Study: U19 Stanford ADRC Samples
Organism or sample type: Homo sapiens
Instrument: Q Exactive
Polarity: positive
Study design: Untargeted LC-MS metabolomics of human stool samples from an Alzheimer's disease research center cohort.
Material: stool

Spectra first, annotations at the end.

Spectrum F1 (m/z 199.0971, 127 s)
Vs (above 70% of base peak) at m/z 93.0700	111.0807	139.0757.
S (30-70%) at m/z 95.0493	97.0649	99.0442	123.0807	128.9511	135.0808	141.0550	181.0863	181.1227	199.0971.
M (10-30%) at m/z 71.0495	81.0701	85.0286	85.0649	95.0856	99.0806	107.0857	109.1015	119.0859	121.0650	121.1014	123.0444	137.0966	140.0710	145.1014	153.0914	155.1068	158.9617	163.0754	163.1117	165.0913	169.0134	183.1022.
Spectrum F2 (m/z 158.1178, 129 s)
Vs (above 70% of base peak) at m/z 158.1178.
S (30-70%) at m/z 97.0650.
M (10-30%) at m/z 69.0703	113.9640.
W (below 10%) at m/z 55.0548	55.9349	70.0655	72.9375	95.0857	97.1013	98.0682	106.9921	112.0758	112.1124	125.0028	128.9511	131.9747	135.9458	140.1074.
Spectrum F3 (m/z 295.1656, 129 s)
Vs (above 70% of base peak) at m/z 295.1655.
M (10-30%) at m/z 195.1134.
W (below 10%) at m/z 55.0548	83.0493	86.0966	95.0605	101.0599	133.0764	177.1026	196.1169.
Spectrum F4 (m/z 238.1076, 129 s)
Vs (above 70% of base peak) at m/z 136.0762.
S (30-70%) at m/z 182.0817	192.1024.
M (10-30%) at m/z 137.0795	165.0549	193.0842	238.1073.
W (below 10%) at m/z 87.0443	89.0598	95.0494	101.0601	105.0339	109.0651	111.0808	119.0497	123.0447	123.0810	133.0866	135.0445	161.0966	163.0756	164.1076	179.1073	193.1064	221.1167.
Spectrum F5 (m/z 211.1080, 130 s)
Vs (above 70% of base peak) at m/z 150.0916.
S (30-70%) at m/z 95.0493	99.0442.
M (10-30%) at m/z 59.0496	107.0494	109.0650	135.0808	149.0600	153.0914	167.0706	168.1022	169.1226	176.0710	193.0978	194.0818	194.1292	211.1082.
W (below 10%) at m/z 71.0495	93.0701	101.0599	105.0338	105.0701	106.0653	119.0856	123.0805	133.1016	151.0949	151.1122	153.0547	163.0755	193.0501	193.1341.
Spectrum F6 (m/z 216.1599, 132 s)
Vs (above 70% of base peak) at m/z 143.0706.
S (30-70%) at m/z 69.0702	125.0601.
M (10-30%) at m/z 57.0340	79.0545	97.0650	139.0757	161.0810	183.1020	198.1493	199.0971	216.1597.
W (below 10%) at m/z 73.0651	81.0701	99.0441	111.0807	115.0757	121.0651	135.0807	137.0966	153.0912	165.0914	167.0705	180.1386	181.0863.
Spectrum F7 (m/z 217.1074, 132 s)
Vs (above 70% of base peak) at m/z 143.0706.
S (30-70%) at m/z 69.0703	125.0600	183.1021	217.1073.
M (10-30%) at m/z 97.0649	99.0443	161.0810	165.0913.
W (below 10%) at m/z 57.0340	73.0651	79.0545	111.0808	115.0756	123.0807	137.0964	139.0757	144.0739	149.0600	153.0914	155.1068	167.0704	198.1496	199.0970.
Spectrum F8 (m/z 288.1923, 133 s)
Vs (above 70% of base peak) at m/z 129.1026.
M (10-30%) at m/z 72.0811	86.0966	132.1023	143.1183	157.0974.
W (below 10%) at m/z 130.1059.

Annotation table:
F1 (199.0971): Ion formula C10H15O4+; adduct and structure open. Estimated probability 0.99.
Fragment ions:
- 71.0495: C4H7O+
- 81.0701: C6H9+
- 85.0286: C4H5O2+
- 85.0649: C5H9O+
- 93.0700: C7H9+
- 95.0493: C6H7O+
- 95.0856: C7H11+
- 97.0649: C6H9O+
- 99.0442: C5H7O2+
- 99.0806: C6H11O+
- 107.0857: C8H11+ (C2H4O4 lost)
- 109.1015: C8H13+ (C2H2O4 lost)
- 111.0807: C7H11O+ (C3H4O3 lost)
- 119.0859: C9H11+ (CH4O4 lost)
- 121.0650: C8H9O+ (C2H6O3 lost)
- 121.1014: C9H13+ (CH2O4 lost)
- 123.0444: C7H7O2+ (C3H8O2 lost)
- 123.0807: C8H11O+ (C2H4O3 lost)
- 135.0808: C9H11O+ (CH2O2 + H2O lost)
- 137.0966: C9H13O+ (CH2O3 lost)
- 139.0757: C8H11O2+ (C2H4O2 lost)
- 141.0550: C7H9O3+ (C3H6O lost)
- 153.0914: C9H13O2+ (CH2O2 lost)
- 155.1068: C9H15O2+ (CO2 lost)
- 163.0754: C10H11O2+ (2 H2O lost)
- 181.0863: C10H13O3+ (H2O lost)
- 199.0971: C10H15O4+ (precursor)
F2 (158.1178): Ion formula C8H16NO2+; adduct and structure open. Estimated probability 1.00.
Fragment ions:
- 55.0548: C4H7+
- 69.0703: C5H9+ (C3H7NO2 lost)
- 70.0655: C4H8N+ (C4H8O2 lost)
- 95.0857: C7H11+ (CH5NO2 lost)
- 97.0650: C6H9O+ (C2H7NO lost)
- 97.1013: C7H13+ (CH3NO2 lost)
- 112.0758: C6H10NO+ (C2H6O lost)
- 112.1124: C7H14N+ (CH2O2 lost)
- 140.1074: C8H14NO+ (H2O lost)
- 158.1178: C8H16NO2+ (precursor)
F3 (295.1656): Ion formula C15H23N2O4+; adduct and structure open. Estimated probability 1.00.
Fragment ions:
- 55.0548: C4H7+
- 83.0493: C5H7O+
- 86.0966: C5H12N+
- 95.0605: C5H7N2+
- 101.0599: C5H9O2+
- 133.0764: C8H9N2+
- 177.1026: C10H13N2O+
- 195.1134: C10H15N2O2+
- 295.1655: C15H23N2O4+ (precursor)
F4 (238.1076): Level 3: C12H15NO4 | [M+H]+ | c1cc(O)ccc1CC(NC(=O)CC)C(=O)O or isomer.
Fragment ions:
- 87.0443: C4H7O2+
- 89.0598: C4H9O2+
- 119.0497: C8H7O+
- 123.0447: C7H7O2+
- 133.0866: C6H13O3+
- 136.0762: C8H10NO+
- 165.0549: C9H9O3+ (C3H7NO lost)
- 182.0817: C9H12NO3+ (C3H4O lost)
- 192.1024: C11H14NO2+ (CH2O2 lost)
- 238.1073: C12H16NO4+ (precursor)
F5 (211.1080): C10H15N2O3+; most likely C10H14N2O3 as [M+H]+. No structure assigned.
Fragment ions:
- 59.0496: C3H7O+
- 71.0495: C4H7O+
- 93.0701: C7H9+
- 95.0493: C6H7O+
- 99.0442: C5H7O2+
- 101.0599: C5H9O2+
- 105.0338: C7H5O+
- 105.0701: C8H9+
- 106.0653: C7H8N+
- 107.0494: C7H7O+
- 109.0650: C7H9O+
- 119.0856: C9H11+ (CH4N2O3 lost)
- 123.0805: C8H11O+ (C2H4N2O2 lost)
- 135.0808: C9H11O+ (CH4N2O2 lost)
- 149.0600: C9H9O2+ (CH6N2O lost)
- 150.0916: C9H12NO+ (CH3NO2 lost)
- 153.0547: C8H9O3+ (C2H6N2 lost)
- 153.0914: C9H13O2+ (CH2N2O lost)
- 167.0706: C9H11O3+ (CH4N2 lost)
- 168.1022: C9H14NO2+ (HNCO lost)
- 176.0710: C10H10NO2+ (H2O + NH3 lost)
- 193.0978: C10H13N2O2+ (H2O lost)
- 194.0818: C10H12NO3+ (NH3 lost)
- 211.1082: C10H15N2O3+ (precursor)
F6 (216.1599): Ion formula C11H22NO3+; adduct and structure open. Estimated probability 0.98.
Fragment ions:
- 57.0340: C3H5O+
- 69.0702: C5H9+
- 73.0651: C4H9O+
- 79.0545: C6H7+
- 81.0701: C6H9+
- 97.0650: C6H9O+
- 99.0441: C5H7O2+
- 111.0807: C7H11O+
- 115.0757: C6H11O2+
- 121.0651: C8H9O+ (C3H13NO2 lost)
- 135.0807: C9H11O+ (C2H11NO2 lost)
- 137.0966: C9H13O+ (C2H9NO2 lost)
- 139.0757: C8H11O2+ (C3H11NO lost)
- 143.0706: C7H11O3+ (C4H11N lost)
- 153.0912: C9H13O2+ (C2H9NO lost)
- 180.1386: C11H18NO+ (2 H2O lost)
- 198.1493: C11H20NO2+ (H2O lost)
- 216.1597: C11H22NO3+ (precursor)
F7 (217.1074): Ion formula C10H17O5+; adduct and structure open.
Fragment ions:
- 57.0340: C3H5O+
- 69.0703: C5H9+
- 73.0651: C4H9O+
- 79.0545: C6H7+
- 97.0649: C6H9O+
- 99.0443: C5H7O2+
- 111.0808: C7H11O+
- 115.0756: C6H11O2+
- 123.0807: C8H11O+ (C2H6O4 lost)
- 125.0600: C7H9O2+ (C3H8O3 lost)
- 137.0964: C9H13O+ (CH4O4 lost)
- 139.0757: C8H11O2+ (C2H6O3 lost)
- 143.0706: C7H11O3+ (C3H6O2 lost)
- 149.0600: C9H9O2+ (CH8O3 lost)
- 153.0914: C9H13O2+ (CH2O2 + H2O lost)
- 155.1068: C9H15O2+ (CH2O3 lost)
- 161.0810: C7H13O4+ (C3H4O lost)
- 167.0704: C9H11O3+ (CH6O2 lost)
- 199.0970: C10H15O4+ (H2O lost)
- 217.1073: C10H17O5+ (precursor)
F8 (288.1923): C13H26N3O4+; most likely C13H25N3O4 as [M+H]+. No structure assigned. Estimated probability 0.99.
Fragment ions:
- 72.0811: C4H10N+
- 86.0966: C5H12N+
- 129.1026: C6H13N2O+
- 132.1023: C6H14NO2+
- 143.1183: C7H15N2O+
- 157.0974: C7H13N2O2+
Ranked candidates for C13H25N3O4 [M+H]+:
- Gly-Val-Leu, CC(C)CC(NC(=O)C(NC(=O)CN)C(C)C)C(=O)O (0.32)
- Gly-Val-Ile, CCC(C)C(NC(=O)C(NC(=O)CN)C(C)C)C(=O)O (0.07)
- not listed (0.61)
